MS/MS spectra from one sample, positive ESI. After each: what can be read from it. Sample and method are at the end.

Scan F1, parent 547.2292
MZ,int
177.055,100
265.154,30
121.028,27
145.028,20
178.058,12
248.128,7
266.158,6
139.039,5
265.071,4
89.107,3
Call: The ion is C27H35N2O10+. Confidence 0.98. Retention 2.3 min.

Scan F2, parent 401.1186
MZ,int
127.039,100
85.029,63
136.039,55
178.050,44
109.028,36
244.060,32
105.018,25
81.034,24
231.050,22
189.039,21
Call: C16H21N2O10+; most likely C16H17NO10 as [M+NH4]+. No structure assigned. Confidence 0.94. Retention 2.3 min.

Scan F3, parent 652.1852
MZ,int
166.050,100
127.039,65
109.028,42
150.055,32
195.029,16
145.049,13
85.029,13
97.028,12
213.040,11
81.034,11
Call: The ion is C29H34NO16+. Confidence 0.92. Retention 2.3 min.

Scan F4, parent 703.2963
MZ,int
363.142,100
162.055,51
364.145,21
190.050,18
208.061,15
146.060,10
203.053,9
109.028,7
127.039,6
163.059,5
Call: Formula C36H37F3N8O4 ([M+H]+), rings plus double bonds: 21. No structure assigned. Retention 2.4 min.

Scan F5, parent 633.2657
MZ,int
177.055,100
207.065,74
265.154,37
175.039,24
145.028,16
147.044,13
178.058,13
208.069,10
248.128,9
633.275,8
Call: C31H41N2O12+; most likely C31H40N2O12 as [M+H]+. No structure assigned. Confidence 0.98. Retention 2.5 min.

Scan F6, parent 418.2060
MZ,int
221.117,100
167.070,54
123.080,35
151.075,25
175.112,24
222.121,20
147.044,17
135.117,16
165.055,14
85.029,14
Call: Peaks explained: 221.117 C13H17O3+, 175.112 C12H15O+, 167.070 C9H11O3+, 151.075 C9H11O2+, 147.044 C9H7O2+, 123.080 C8H11O+. C19H32NO9+; most likely C19H28O9 as [M+NH4]+. No structure assigned. Confidence 0.97. Retention 2.5 min.

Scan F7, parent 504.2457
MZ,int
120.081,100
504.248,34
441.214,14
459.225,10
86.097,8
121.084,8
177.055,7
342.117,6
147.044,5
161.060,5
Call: C27H35N3NaO5+; most likely C27H35N3O5 as [M+Na]+. No structure assigned. Another ion of the same compound would help confirm this. Confidence 0.92. Retention 2.7 min.

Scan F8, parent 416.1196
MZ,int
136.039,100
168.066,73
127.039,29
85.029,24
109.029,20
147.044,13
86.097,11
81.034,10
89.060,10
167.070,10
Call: C17H22NO11+; most likely C17H21NO11 as [M+H]+. No structure assigned. Confidence 0.95. Retention 2.7 min.

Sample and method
Source: Zea mays with Bacillus subtilis
Mass spectrometer: Q-Exactive
Preparation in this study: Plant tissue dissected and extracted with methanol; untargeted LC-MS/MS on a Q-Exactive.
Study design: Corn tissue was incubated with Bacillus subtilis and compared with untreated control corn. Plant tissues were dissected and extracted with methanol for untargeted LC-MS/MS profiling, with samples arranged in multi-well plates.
Material: corn plant tissue
Treatment: Bacillus subtilis inoculation
Extract: methanol
Project: Corn-Bacillus Interaction V
